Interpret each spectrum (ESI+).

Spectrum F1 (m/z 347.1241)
72.0810 = 5.7% [C4H10N+]
84.0810 = 9.3% [C5H10N+]
86.0965 = 11.9% [C5H12N+]
151.0756 = 27.1% [C9H11O2+]
163.0392 = 7.3% [C9H7O3+]
167.0817 = 100.0% [C8H11N2O2+]
168.0850 = 7.4%
216.0658 = 5.9% [C12H10NO3+]
256.0967 = 10.9% [C15H14NO3+ loss of C2H5NO3]
273.1237 = 35.8% [C15H17N2O3+ loss of C2H2O3]
274.1269 = 7.9%
285.0985 = 6.6%
301.1189 = 8.4% [C16H17N2O4+ loss of CH2O2]
347.1236 = 30.4% [C17H19N2O6+ precursor]
Result: C17H19N2O6+; most likely C17H18N2O6 as [M+H]+. No structure assigned. (p = 0.92). Eluted at 1.1 min.

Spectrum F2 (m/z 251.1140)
69.0702 = 10.5% [C5H9+]
80.0496 = 28.5% [C5H6N+]
84.0809 = 18.2% [C5H10N+]
97.0649 = 30.5% [C6H9O+]
120.0812 = 7.6% [C8H10N+]
137.0462 = 100.0% [C5H5N4O+]
148.1123 = 35.9% [C10H14N+]
166.0865 = 7.3% [C9H12NO2+ loss of C2H3N3O]
192.0886 = 18.4%
192.1021 = 7.1%
232.1184 = 6.3%
233.1027 = 11.4% [C11H13N4O2+ loss of H2O]
234.1120 = 5.8%
251.1138 = 62.4% [C11H15N4O3+ precursor]
Result: Ion formula C11H15N4O3+; adduct and structure open. (p = 0.95). Eluted at 0.9 min.

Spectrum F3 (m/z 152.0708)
73.0651 = 28.5%
89.0597 = 17.6%
96.0808 = 6.7% [C6H10N+ loss of C2O2]
100.0244 = 8.8%
110.0089 = 5.2%
110.0602 = 76.8% [C6H8NO+ loss of C2H2O]
111.0442 = 5.8% [C6H7O2+ loss of C2H3N]
111.0635 = 5.3%
124.0759 = 5.4% [C7H10NO+ loss of CO]
128.0195 = 17.1%
130.0172 = 5.8%
135.1020 = 7.3%
136.0762 = 5.0%
152.0708 = 100.0% [C8H10NO2+ precursor]
Result: C8H10NO2+; most likely C8H9NO2 as [M+H]+. No structure assigned. (p = 0.91). Eluted at 0.9 min.
Candidates for C8H9NO2 [M+H]+, with the chance of each: 0.26 Acetaminophen, CC(=O)Nc1ccc(O)cc1 | 0.14 3-Acetamidophenol, CC(=O)Nc1cccc(O)c1 | 0.12 N-[(E)-2-(furan-3-yl)ethenyl]acetamide, CC(=O)NC=Cc1ccoc1 | 0.48 not listed

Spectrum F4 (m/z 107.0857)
60.0449 = 4.5%
65.0390 = 7.1% [C5H5+ loss of C3H6]
67.0546 = 6.7% [C5H7+ loss of C3H4]
79.0544 = 78.7% [C6H7+ loss of C2H4]
80.0497 = 4.5%
80.0578 = 6.0%
86.0064 = 5.3%
91.0543 = 100.0% [C7H7+ loss of CH4]
92.0577 = 6.0%
92.0620 = 3.8%
95.0493 = 4.5%
97.0076 = 4.6%
105.0701 = 40.1%
107.0857 = 88.2% [C8H11+ precursor]
Result: Ion formula C8H11+; adduct and structure open. (p = 1.00). Eluted at 0.9 min.
Candidates for C8H12O [M+H-H2O]+, with the chance of each: 0.07 2,5-dimethylcyclohexa-2,4-dien-1-ol, CC1=CC=C(C)C(O)C1 | 0.06 1,5-dimethylcyclohexa-2,4-dien-1-ol, CC1=CC=CC(C)(O)C1 | 0.05 1,4-dimethylcyclohexa-2,4-dien-1-ol, CC1=CCC(C)(O)C=C1 | 0.82 not listed

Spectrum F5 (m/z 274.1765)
60.0449 = 3.1%
70.0655 = 4.2% [C4H8N+]
72.0811 = 46.0% [C4H10N+]
84.0809 = 3.5%
86.0965 = 7.3% [C5H12N+]
118.0865 = 10.2% [C5H12NO2+]
128.1073 = 3.3%
129.1025 = 100.0% [C6H13N2O+]
130.1059 = 7.6%
132.1023 = 5.4% [C6H14NO2+]
143.1181 = 3.6%
157.0972 = 17.4% [C7H13N2O2+]
189.1236 = 3.1%
259.0838 = 4.4%
Result: C12H24N3O4+; most likely C12H23N3O4 as [M+H]+. No structure assigned. (p = 0.97). Eluted at 0.8 min.
Candidates for C12H23N3O4 [M+H]+, with the chance of each: 0.45 Gly-Val-Val, CC(C)C(NC(=O)C(NC(=O)CN)C(C)C)C(=O)O | 0.05 Val-Gly-Val, CC(C)C(N)C(=O)NCC(=O)NC(C(=O)O)C(C)C | 0.50 not listed

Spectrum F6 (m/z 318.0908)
86.0965 = 6.8%
132.1022 = 5.1%
134.0603 = 12.8% [C8H8NO+]
135.0556 = 12.0% [C7H7N2O+]
135.0681 = 5.9%
141.0662 = 6.9% [C6H9N2O2+]
159.0765 = 9.0% [C6H11N2O3+]
166.0197 = 25.3% [C7H6N2OS+•]
166.0320 = 14.4% [C8H8NOS+]
167.0276 = 26.9% [C7H7N2OS+]
267.1003 = 5.8%
300.0802 = 100.0% [C15H14N3O2S+ loss of H2O]
301.0835 = 18.1%
318.0907 = 18.5% [C15H16N3O3S+ precursor]
Result: C15H16N3O3S+; most likely C15H15N3O3S as [M+H]+. No structure assigned. (p = 0.86). Eluted at 0.9 min.
Candidates for C15H15N3O3S [M+H]+, with the chance of each: 0.10 Cc1c(CSc2nc3ccc(O)cc3[nH]2)[nH]cc(CO)c1=O (in silico) | 0.90 not listed

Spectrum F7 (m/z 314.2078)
70.0655 = 12.4% [C4H8N+]
72.0811 = 9.2% [C4H10N+]
84.0809 = 5.6% [C5H10N+]
87.0441 = 17.1% [C4H7O2+]
95.0604 = 5.3% [C5H7N2+]
110.0714 = 30.0% [C5H8N3+]
116.0708 = 20.0% [C5H10NO2+]
149.0599 = 19.2% [C9H9O2+]
156.0768 = 13.6% [C6H10N3O2+]
170.1176 = 10.6% [C9H16NO2+]
173.1288 = 5.1% [C8H17N2O2+]
175.0968 = 5.1% [C8H15O4+]
268.2020 = 23.6% [C14H26N3O2+ loss of CH2O2]
314.2076 = 100.0% [C15H28N3O4+ precursor]
Result: C15H28N3O4+; most likely C15H27N3O4 as [M+H]+. No structure assigned. (p = 0.86). Eluted at 1.2 min.

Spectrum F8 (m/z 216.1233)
70.0654 = 15.4% [C4H8N+]
72.0811 = 15.3% [C4H10N+]
90.0550 = 12.2% [C3H8NO2+]
118.0501 = 15.5% [C4H8NO3+ loss of C6H10O]
121.0651 = 19.8% [C8H9O+ loss of C2H9NO3]
125.0237 = 15.3%
130.0502 = 33.8% [C5H8NO3+ loss of C5H10O]
138.0918 = 36.1% [C8H12NO+ loss of C2H6O3]
148.0607 = 19.2% [C5H10NO4+ loss of C5H8]
152.1072 = 14.5% [C9H14NO+ loss of CH2O2 + H2O]
180.1022 = 13.0% [C10H14NO2+ loss of 2 H2O]
198.0767 = 19.3%
198.1130 = 100.0% [C10H16NO3+ loss of H2O]
216.1232 = 19.8% [C10H18NO4+ precursor]
Result: Ion formula C10H18NO4+; adduct and structure open. Possibly formed in the source. (p = 1.00). Eluted at 0.7 min.

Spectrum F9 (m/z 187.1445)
70.0654 = 8.4%
86.0965 = 97.0% [C5H12N+]
88.0394 = 25.8%
100.0394 = 8.7%
128.1073 = 78.3% [C7H14NO+ loss of C2H5NO]
132.1022 = 16.4%
142.0324 = 22.6%
142.0866 = 9.5%
142.1229 = 11.2%
143.1181 = 16.9%
145.1338 = 100.0% [C7H17N2O+ loss of C2H2O]
163.9402 = 11.8%
170.0560 = 19.8%
187.1445 = 26.4% [C9H19N2O2+ precursor]
Result: C9H18N2O2, [M+H]+: N-(5-acetamidopentyl)acetamide or an isomer (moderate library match). CC(=O)NCCCCCNC(C)=O. Belongs to Organic acids and derivatives > Carboxylic acids and derivatives. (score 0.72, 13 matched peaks). Eluted at 0.7 min.

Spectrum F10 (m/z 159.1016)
55.9349 = 9.7%
71.0495 = 7.7% [C4H7O+ loss of C4H8O2]
72.9374 = 8.8%
81.0701 = 7.8% [C6H9+ loss of C2H6O3]
90.9477 = 6.7%
97.0649 = 100.0% [C6H9O+ loss of C2H6O2]
98.0682 = 6.7%
113.0599 = 13.0% [C6H9O2+ loss of C2H6O]
113.9639 = 57.6%
123.0807 = 7.1% [C8H11O+ loss of 2 H2O]
128.9510 = 16.5%
131.9746 = 13.3%
135.9458 = 7.7%
141.0914 = 39.1% [C8H13O2+ loss of H2O]
Result: C8H15O3+; most likely C8H14O3 as [M+H]+. No structure assigned. (p = 0.93). Eluted at 0.7 min.

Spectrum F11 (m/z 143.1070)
55.0547 = 14.6% [C4H7+ loss of C4H8O2]
57.0704 = 11.1% [C4H9+ loss of C4H6O2]
69.0338 = 9.1% [C4H5O+ loss of C4H10O]
71.0494 = 100.0% [C4H7O+ loss of C4H8O]
73.0650 = 13.0% [C4H9O+ loss of C4H6O]
81.0700 = 6.4% [C6H9+ loss of C2H6O2]
83.0493 = 9.8% [C5H7O+ loss of C3H8O]
83.0856 = 13.1% [C6H11+ loss of C2H4O2]
84.9598 = 6.2%
85.0649 = 55.0% [C5H9O+ loss of C3H6O]
97.1012 = 26.4% [C7H13+ loss of CH2O2]
107.0856 = 64.5% [C8H11+ loss of 2 H2O]
125.0964 = 44.5% [C8H13O+ loss of H2O]
143.1069 = 17.5% [C8H15O2+ precursor]
Result: Ion formula C8H15O2+; adduct and structure open. (p = 1.00). Eluted at 0.9 min.

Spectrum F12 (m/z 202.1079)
86.0602 = 49.7% [C4H8NO+]
97.0649 = 21.0% [C6H9O+]
99.0441 = 60.4% [C5H7O2+]
109.0650 = 68.5% [C7H9O+ loss of C2H7NO3]
112.0759 = 59.6% [C6H10NO+ loss of C3H6O3]
127.0757 = 20.9% [C7H11O2+ loss of C2H5NO2]
132.1022 = 24.0% [C6H14NO2+ loss of C3H2O2]
139.0757 = 19.2% [C8H11O2+ loss of CH5NO2]
141.0913 = 31.7% [C8H13O2+ loss of CH3NO2]
155.1067 = 22.1%
156.1020 = 100.0% [C8H14NO2+ loss of CH2O2]
167.0705 = 19.1% [C9H11O3+ loss of H2O + NH3]
169.0862 = 25.6%
184.0973 = 37.8% [C9H14NO3+ loss of H2O]
Result: Ion formula C9H16NO4+; adduct and structure open. Class: Carboxylic acids and derivatives. (p = 0.99). Eluted at 0.8 min.

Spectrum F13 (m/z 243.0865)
95.0492 = 10.2% [C6H7O+]
114.0664 = 21.3%
123.0442 = 14.4% [C7H7O2+]
137.0600 = 17.8% [C8H9O2+]
140.0472 = 53.6% [C7H8O3+•]
155.0704 = 100.0% [C8H11O3+ loss of C3H4O3]
165.0548 = 14.5% [C9H9O3+ loss of C2H6O3]
179.0704 = 15.1% [C10H11O3+ loss of CH2O2 + H2O]
181.0498 = 54.4% [C9H9O4+ loss of C2H6O2]
193.0501 = 27.3% [C10H9O4+ loss of CH6O2]
195.0659 = 13.0% [C10H11O4+ loss of CH4O2]
207.0654 = 23.6% [C11H11O4+ loss of 2 H2O]
225.0758 = 20.4% [C11H13O5+ loss of H2O]
243.0863 = 15.2% [C11H15O6+ precursor]
Result: C11H15O6+; most likely C11H14O6 as [M+H]+. No structure assigned. Class: Organooxygen compounds. (p = 0.96). Eluted at 1.3 min.
Candidates for C11H14O6 [M+H]+, with the chance of each: 0.48 2,3-dihydroxy-1-(4-hydroxy-3,5-dimethoxyphenyl)propan-1-one, COc1cc(C(=O)C(O)CO)cc(OC)c1O | 0.04 methyl 2-hydroxy-2-(4-hydroxy-3,5-dimethoxyphenyl)acetate, COC(=O)C(O)c1cc(OC)c(O)c(OC)c1 | 0.48 not listed

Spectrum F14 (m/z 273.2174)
84.0809 = 45.2% [C5H10N+]
86.0965 = 100.0% [C5H12N+]
87.0999 = 7.1%
98.0965 = 13.3% [C6H12N+]
103.1230 = 9.5% [C5H15N2+]
142.0866 = 44.8% [C7H12NO2+]
159.1129 = 12.7% [C7H15N2O2+]
172.0607 = 23.9%
173.0643 = 7.5%
188.0920 = 10.5%
193.0867 = 7.5%
239.0914 = 5.5%
256.1909 = 7.3% [C14H26NO3+ loss of NH3]
273.2172 = 21.8% [C14H29N2O3+ precursor]
Result: C14H29N2O3+; most likely C14H28N2O3 as [M+H]+. No structure assigned. (p = 0.85). Eluted at 1.2 min.

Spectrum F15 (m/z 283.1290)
57.0704 = 13.0% [C4H9+]
69.0703 = 11.2% [C5H9+]
83.0857 = 11.4% [C6H11+]
84.0445 = 11.6% [C4H6NO+]
89.0598 = 54.5% [C4H9O2+]
114.0553 = 29.8% [C5H8NO2+]
133.0863 = 33.5% [C6H13O3+]
140.0711 = 11.2% [C7H10NO2+]
142.0502 = 100.0% [C6H8NO3+]
164.0706 = 13.3% [C9H10NO2+]
170.0451 = 16.9% [C7H8NO4+]
238.0713 = 59.6% [C11H12NO5+ loss of C2H7N]
239.1490 = 34.2%
283.1291 = 11.4% [C13H19N2O5+ precursor]
Result: Ion formula C13H19N2O5+; adduct and structure open. (p = 0.93). Eluted at 1.1 min.

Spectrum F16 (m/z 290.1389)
70.0654 = 6.3% [C4H8N+]
81.0337 = 5.2% [C5H5O+]
84.0809 = 5.0% [C5H10N+]
86.0965 = 5.3% [C5H12N+]
126.0553 = 5.5% [C6H8NO2+]
130.0865 = 7.2% [C6H12NO2+]
170.9140 = 5.2%
188.0709 = 5.1% [C11H10NO2+]
188.9251 = 4.8%
268.8916 = 8.4%
272.1861 = 5.6%
275.1156 = 25.6% [C15H17NO4+•]
276.1183 = 4.3%
290.1388 = 100.0% [C16H20NO4+ precursor]
Result: Ion formula C16H20NO4+; adduct and structure open. (p = 0.97). Eluted at 1.0 min.

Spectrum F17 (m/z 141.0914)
55.0183 = 7.8% [C3H3O+ loss of C5H10O]
56.9427 = 8.6%
71.0495 = 2.1%
72.9374 = 15.2%
81.0700 = 2.7%
90.9477 = 7.4%
95.0856 = 2.7%
97.0649 = 100.0% [C6H9O+ loss of C2H4O]
97.9688 = 1.8%
98.0682 = 6.3%
113.9639 = 51.5%
120.0237 = 1.7%
131.9746 = 7.5%
141.0913 = 4.3% [C8H13O2+ precursor]
Result: Ion formula C8H13O2+; adduct and structure open. (p = 1.00). Eluted at 0.7 min.
Candidates for C8H12O2 [M+H]+, with the chance of each: 0.23 ethenyl hex-2-enoate, C=COC(=O)C=CCCC | 0.07 6-ethenoxyhex-1-en-3-one, C=COCCCC(=O)C=C | 0.05 CCCC=CC(=O)CC=O (in silico) | 0.04 5-oxooct-6-enal, CC=CC(=O)CCCC=O | 0.04 ethenyl 4-methylpent-2-enoate, C=COC(=O)C=CC(C)C | 0.57 not listed

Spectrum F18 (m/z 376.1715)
70.0655 = 12.1% [C4H8N+]
84.0445 = 29.0% [C4H6NO+]
84.0810 = 9.2% [C5H10N+]
86.0965 = 100.0% [C5H12N+]
88.0394 = 13.1% [C3H6NO2+]
102.0550 = 25.5% [C4H8NO2+]
116.0710 = 9.6% [C5H10NO2+]
132.1023 = 70.6% [C6H14NO2+]
181.0610 = 43.4% [C8H9N2O3+]
188.0711 = 8.2% [C11H10NO2+]
199.0719 = 20.9% [C8H11N2O4+]
217.0822 = 49.6% [C8H13N2O5+]
227.0665 = 9.4% [C9H11N2O5+]
245.0771 = 26.1% [C9H13N2O6+]
Result: C15H26N3O8+; most likely C15H25N3O8 as [M+H]+. No structure assigned. Class: Polypeptides. (p = 0.97). Eluted at 1.1 min.
Candidates for C15H25N3O8 [M+H]+, with the chance of each: 0.10 Asp-Glu-Leu, CC(C)CC(NC(=O)C(CCC(=O)O)NC(=O)C(N)CC(=O)O)C(=O)O | 0.07 Asp-Glu-Ile, CCC(C)C(NC(=O)C(CCC(=O)O)NC(=O)C(N)CC(=O)O)C(=O)O | 0.04 Glu-Asp-Ile, CCC(C)C(NC(=O)C(CC(=O)O)NC(=O)C(N)CCC(=O)O)C(=O)O | 0.79 not listed

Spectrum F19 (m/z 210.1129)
62.0605 = 100.0% [C2H8NO+]
87.0442 = 20.1% [C4H7O2+]
105.0336 = 25.0% [C7H5O+]
107.0493 = 82.9% [C7H7O+]
108.0526 = 6.9%
113.9640 = 6.9%
121.0651 = 5.9% [C8H9O+ loss of C3H7NO2]
149.0599 = 52.3% [C9H9O2+ loss of C2H7NO]
166.0500 = 7.1% [C8H8NO3+ loss of C3H8]
192.1023 = 7.4% [C11H14NO2+ loss of H2O]
193.0866 = 5.6% [C11H13O3+ loss of NH3]
193.9305 = 9.2%
194.0454 = 6.5%
210.1129 = 20.0% [C11H16NO3+ precursor]
Result: Ion formula C11H16NO3+; adduct and structure open. (p = 0.99). Eluted at 1.2 min.
Candidates for C11H15NO3 [M+H]+, with the chance of each: 0.06 NCCOC(=O)CCc1ccccc1O | 0.05 N-(2-hydroxyethyl)-3-(4-hydroxyphenyl)propanamide, O=C(CCc1ccc(O)cc1)NCCO | 0.04 N-(2-hydroxyethyl)-3-(2-hydroxyphenyl)propanamide, O=C(CCc1ccccc1O)NCCO | 0.85 not listed

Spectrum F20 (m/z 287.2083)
60.0561 = 27.2%
70.0654 = 33.6% [C4H8N+]
72.0811 = 29.0% [C4H10N+]
84.0808 = 10.3% [C5H10N+]
114.1028 = 14.4% [C5H12N3+]
130.0980 = 16.3% [C5H12N3O+]
143.1184 = 9.4% [C7H15N2O+]
158.0925 = 11.1% [C6H12N3O2+]
182.1544 = 55.6% [C11H20NO+]
184.1700 = 22.6% [C11H22NO+]
228.1595 = 14.1% [C12H22NO3+ loss of CH5N3]
261.0547 = 23.3%
271.1076 = 9.3%
287.2080 = 100.0% [C13H27N4O3+ precursor]
Result: Ion formula probably C13H27N4O3+. (p = 0.65). Eluted at 1.1 min.

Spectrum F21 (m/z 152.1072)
59.0497 = 2.2% [C3H7O+ loss of C6H7N]
79.0544 = 2.2% [C6H7+ loss of C3H7NO]
89.0597 = 2.0%
95.0491 = 2.3% [C6H7O+ loss of C3H7N]
107.0493 = 2.4% [C7H7O+ loss of C2H7N]
107.0857 = 2.3% [C8H11+ loss of CH3NO]
110.0602 = 8.5% [C6H8NO+ loss of C3H6]
112.0759 = 2.3% [C6H10NO+ loss of C3H4]
125.0599 = 2.0%
128.0196 = 2.0%
130.0171 = 2.2%
136.0761 = 2.0% [C8H10NO+ loss of CH4]
137.0839 = 5.8% [C8H11NO+•]
152.1071 = 100.0% [C9H14NO+ precursor]
Result: Ion formula C9H14NO+; adduct and structure open. (p = 0.94). Eluted at 1.1 min.
Candidates for C9H13NO [M+H]+, with the chance of each: 0.08 Mearsine, CC1=NC2CC(=O)C1C(C)C2 | 0.03 8,9-dimethyl-2-oxa-6-azabicyclo[3.3.1]nona-1(8),6-diene, CC1=C2OCCC(N=C1)C2C | 0.89 not listed

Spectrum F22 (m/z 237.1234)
84.0809 = 15.0% [C5H10N+]
86.0601 = 11.3% [C4H8NO+]
87.0441 = 10.9% [C4H7O2+]
89.0598 = 23.2%
132.0481 = 36.3%
148.1124 = 82.9% [C10H14N+ loss of C2H3NO3]
149.1157 = 10.8%
158.0965 = 16.7% [C11H12N+ loss of CH5NO3]
174.0593 = 10.5%
175.1233 = 100.0% [C11H15N2+ loss of CH2O3]
192.0658 = 73.0% [C10H10NO3+ loss of C2H7N]
192.1024 = 21.1% [C11H14NO2+ loss of CH3NO]
197.0676 = 10.6%
220.0966 = 11.1% [C12H14NO3+ loss of NH3]
Result: Ion formula C12H17N2O3+; adduct and structure open. (p = 0.98). Eluted at 0.8 min.
Candidates for C12H18N2O4 [M+H-H2O]+, with the chance of each: 0.15 pyrraline, NC(CCCCn1c(C=O)ccc1CO)C(=O)O | 0.85 not listed

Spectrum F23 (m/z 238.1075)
89.0598 = 16.4% [C4H9O2+]
105.0337 = 3.9%
120.0810 = 4.3% [C8H10N+]
123.0555 = 4.2%
133.0862 = 6.8% [C6H13O3+]
150.0551 = 6.0% [C8H8NO2+ loss of C4H8O2]
164.0705 = 6.0% [C9H10NO2+ loss of C3H6O2]
192.0659 = 55.7% [C10H10NO3+ loss of C2H6O]
192.1022 = 100.0% [C11H14NO2+ loss of CH2O2]
193.0694 = 7.0%
193.1059 = 11.7%
193.9307 = 4.0%
220.0968 = 28.6% [C12H14NO3+ loss of H2O]
238.1074 = 39.6% [C12H16NO4+ precursor]
Result: Ion formula C12H16NO4+; adduct and structure open. (p = 1.00). Eluted at 0.7 min.

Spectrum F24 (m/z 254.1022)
62.0605 = 54.0% [C2H8NO+]
70.0655 = 22.0% [C4H8N+]
87.0442 = 100.0% [C4H7O2+]
89.0597 = 34.9% [C4H9O2+]
125.0713 = 23.1%
135.0808 = 20.6% [C9H11O+]
167.0857 = 53.0%
172.0759 = 23.4% [C11H10NO+ loss of CH6O4]
190.0867 = 41.4% [C11H12NO2+ loss of CH2O2 + H2O]
208.0977 = 30.1% [C11H14NO3+ loss of CH2O2]
210.1127 = 68.0% [C11H16NO3+ loss of CO2]
218.0814 = 22.4% [C12H12NO3+ loss of 2 H2O]
227.1754 = 26.0%
254.1021 = 49.7% [C12H16NO5+ precursor]
Result: C12H16NO5+; most likely C12H15NO5 as [M+H]+. No structure assigned. (p = 0.93). Eluted at 1.2 min.

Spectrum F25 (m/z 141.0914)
55.0183 = 6.9% [C3H3O+ loss of C5H10O]
56.9427 = 5.7%
71.0494 = 4.8% [C4H7O+ loss of C4H6O]
72.9374 = 10.9%
81.0700 = 2.4%
85.0649 = 2.9%
90.9477 = 6.0%
95.0856 = 2.7%
97.0649 = 100.0% [C6H9O+ loss of C2H4O]
98.0682 = 6.6%
107.0856 = 2.8%
113.9639 = 39.6%
131.9745 = 5.8%
141.0913 = 4.1% [C8H13O2+ precursor]
Result: Ion formula C8H13O2+; adduct and structure open. (p = 1.00). Eluted at 1.1 min.
Candidates for C8H12O2 [M+H]+, with the chance of each: 0.23 ethenyl hex-2-enoate, C=COC(=O)C=CCCC | 0.07 6-ethenoxyhex-1-en-3-one, C=COCCCC(=O)C=C | 0.05 CCCC=CC(=O)CC=O (in silico) | 0.04 5-oxooct-6-enal, CC=CC(=O)CCCC=O | 0.04 ethenyl 4-methylpent-2-enoate, C=COC(=O)C=CC(C)C | 0.57 not listed

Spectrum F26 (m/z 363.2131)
72.0811 = 12.5% [C4H10N+]
86.0965 = 29.9% [C5H12N+]
150.0916 = 18.3% [C9H12NO+]
164.1072 = 26.8% [C10H14NO+]
166.1227 = 13.7% [C10H16NO+]
186.1128 = 14.0% [C9H16NO3+]
187.1086 = 7.4% [C8H15N2O3+]
188.0711 = 13.1% [C11H10NO2+]
200.1287 = 25.3% [C10H18NO3+]
218.1388 = 9.5% [C10H20NO4+]
263.1753 = 11.3% [C15H23N2O2+]
309.1810 = 100.0% [C16H25N2O4+ loss of 3 H2O]
310.1841 = 17.7%
345.2023 = 10.3% [C16H29N2O6+ loss of H2O]
Result: C16H31N2O7+; most likely C16H30N2O7 as [M+H]+. No structure assigned. (p = 0.96). Eluted at 1.1 min.

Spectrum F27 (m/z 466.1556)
69.0338 = 54.5% [C4H5O+]
70.0655 = 12.4%
85.0286 = 26.4% [C4H5O2+]
86.0966 = 11.9%
87.0441 = 44.8% [C4H7O2+]
97.0285 = 78.8% [C5H5O2+]
115.0392 = 100.0% [C5H7O3+]
116.0710 = 9.1%
133.0498 = 70.9% [C5H9O4+]
137.0240 = 17.8% [C7H5O3+]
150.0766 = 14.0% [C5H12NO4+]
155.0341 = 78.2% [C7H7O4+]
188.0711 = 28.0% [C11H10NO2+]
205.0980 = 15.1%
Result: Ion formula C18H28NO13+; adduct and structure open. (p = 1.00). Eluted at 1.1 min.

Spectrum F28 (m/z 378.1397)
70.0655 = 4.9%
85.0284 = 10.5% [C4H5O2+]
86.0965 = 5.1%
95.0492 = 9.2% [C6H7O+]
116.0708 = 4.2%
123.0443 = 12.9% [C7H7O2+]
140.0472 = 46.9% [C7H8O3+•]
145.0500 = 5.2% [C6H9O4+]
155.0704 = 69.4% [C8H11O3+]
156.0738 = 7.3%
180.0868 = 6.7% [C6H14NO5+]
181.0496 = 7.4% [C9H9O4+]
199.0606 = 100.0% [C9H11O5+]
200.0641 = 10.3%
Result: Ion formula C15H24NO10+; adduct and structure open. Class: Tannins. (p = 1.00). Eluted at 1.0 min.

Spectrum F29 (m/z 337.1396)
130.0655 = 18.3% [C9H8N+]
132.0811 = 19.2% [C9H10N+]
144.0813 = 13.9% [C10H10N+]
146.0603 = 36.1% [C9H8NO+]
156.0809 = 18.9% [C11H10N+]
188.0564 = 23.0% [C7H10NO5+]
188.0710 = 100.0% [C11H10NO2+]
189.0744 = 14.4%
202.0869 = 17.0% [C12H12NO2+]
229.0972 = 73.8% [C13H13N2O2+]
246.1125 = 12.9% [C14H16NO3+ loss of C2H5NO3]
301.1184 = 20.2% [C16H17N2O4+ loss of 2 H2O]
302.1025 = 41.0% [C16H16NO5+ loss of H2O + NH3]
319.1290 = 21.7% [C16H19N2O5+ loss of H2O]
Result: C16H21N2O6+; most likely C16H20N2O6 as [M+H]+. No structure assigned. (p = 0.98). Eluted at 1.1 min.
Candidates for C16H20N2O6 [M+H]+, with the chance of each: 0.08 NC(Cc1cn(C2OCC(O)C(O)C2O)c2ccccc12)C(=O)O | 0.08 NC(Cc1c(C2OCC(O)C(O)C2O)[nH]c2ccccc12)C(=O)O | 0.05 NC(Cc1cn(C2OC(CO)C(O)C2O)c2ccccc12)C(=O)O (in silico) | 0.05 O=C(O)C1Cc2c([nH]c3ccccc23)C(C(O)C(O)C(O)CO)N1 | 0.74 not listed

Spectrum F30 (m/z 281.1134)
87.0441 = 7.5%
88.0394 = 32.6% [C3H6NO2+]
120.0810 = 100.0% [C8H10N+ phenylalanine immonium]
121.0843 = 8.8%
130.0656 = 7.6% [C9H8N+]
166.0864 = 82.5% [C9H12NO2+]
167.0897 = 9.0%
175.0869 = 30.0% [C10H11N2O+]
176.0710 = 9.9% [C10H10NO2+]
200.0712 = 30.4% [C12H10NO2+ loss of CH7NO3]
221.0922 = 15.9% [C11H13N2O3+ (*C(N)C(O)=NC(Cc1ccccc1)C(=O)O)]
235.1078 = 28.7% [C12H15N2O3+ loss of CH2O2]
246.0762 = 16.5% [C13H12NO4+ loss of H2O + NH3]
281.1129 = 8.2% [C13H17N2O5+ precursor]
Result: Level 2: Asp-Phe | C13H16N2O5 | [M+H]+ | NC(CC(=O)O)C(O)=NC(Cc1ccccc1)C(=O)O. Eluted at 1.2 min.

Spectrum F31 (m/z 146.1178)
55.0547 = 2.8%
72.0811 = 1.8% [C4H10N+ loss of C3H6O2]
83.0856 = 2.9%
84.0445 = 36.4% [C4H6NO+ loss of C3H10O]
84.0809 = 18.1% [C5H10N+ loss of C2H6O2]
86.0965 = 4.5% [C5H12N+ loss of C2H4O2]
87.0441 = 3.0%
88.0394 = 5.7%
100.1121 = 100.0% [C6H14N+ loss of CH2O2]
101.1155 = 7.3%
102.0550 = 12.1% [C4H8NO2+ loss of C3H8]
130.0502 = 14.0%
130.0866 = 8.4% [C6H12NO2+ loss of CH4]
146.1179 = 5.1% [C7H16NO2+ precursor]
Result: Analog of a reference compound (CC(O)CNC(C)C(=O)O); mass difference -1.9793, +CH2 -O. (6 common, 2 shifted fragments) That gives C7H15NO2 ([M+H]+). The link is tentative. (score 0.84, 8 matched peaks). Eluted at 0.8 min.

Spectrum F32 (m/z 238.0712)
87.0441 = 4.8% [C4H7O2+]
89.0597 = 17.1%
132.0482 = 4.5%
133.0861 = 6.0%
148.1123 = 11.5%
163.0752 = 4.9% [C10H11O2+ loss of CHNO3]
164.0706 = 10.6% [C9H10NO2+ loss of C2H2O3]
175.1232 = 11.3%
192.0658 = 100.0% [C10H10NO3+ loss of CH2O2]
192.1022 = 40.4%
193.0693 = 11.8%
193.1339 = 4.8%
220.0968 = 11.1%
238.0710 = 35.4% [C11H12NO5+ precursor]
Result: C11H12NO5+; most likely C11H11NO5 as [M+H]+. No structure assigned. (p = 0.91). Eluted at 0.8 min.

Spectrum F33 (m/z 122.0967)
67.0546 = 8.0% [C5H7+ loss of C3H5N]
79.0181 = 7.3%
79.0544 = 8.9% [C6H7+ loss of C2H5N]
81.0700 = 5.7% [C6H9+ loss of C2H3N]
93.0699 = 4.0% [C7H9+ loss of CH3N]
94.0652 = 7.8% [C6H8N+ loss of C2H4]
95.0491 = 6.5%
95.0855 = 9.2% [C7H11+ loss of HCN]
96.0444 = 4.7%
100.0243 = 6.9%
105.0700 = 70.8% [C8H9+ loss of NH3]
106.0734 = 6.8%
107.0730 = 8.1%
122.0967 = 100.0% [C8H12N+ precursor]
Result: C8H12N+; most likely C8H11N as [M+H]+. No structure assigned. (p = 0.84). Eluted at 0.7 min.
Candidates for C8H11N [M+H]+, with the chance of each: 0.15 Phenethylamine, NCCc1ccccc1 | 0.06 2,6-Xylidine, Cc1cccc(C)c1N | 0.79 not listed

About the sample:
Organism: Homo sapiens
Acquired on: Q Exactive
Study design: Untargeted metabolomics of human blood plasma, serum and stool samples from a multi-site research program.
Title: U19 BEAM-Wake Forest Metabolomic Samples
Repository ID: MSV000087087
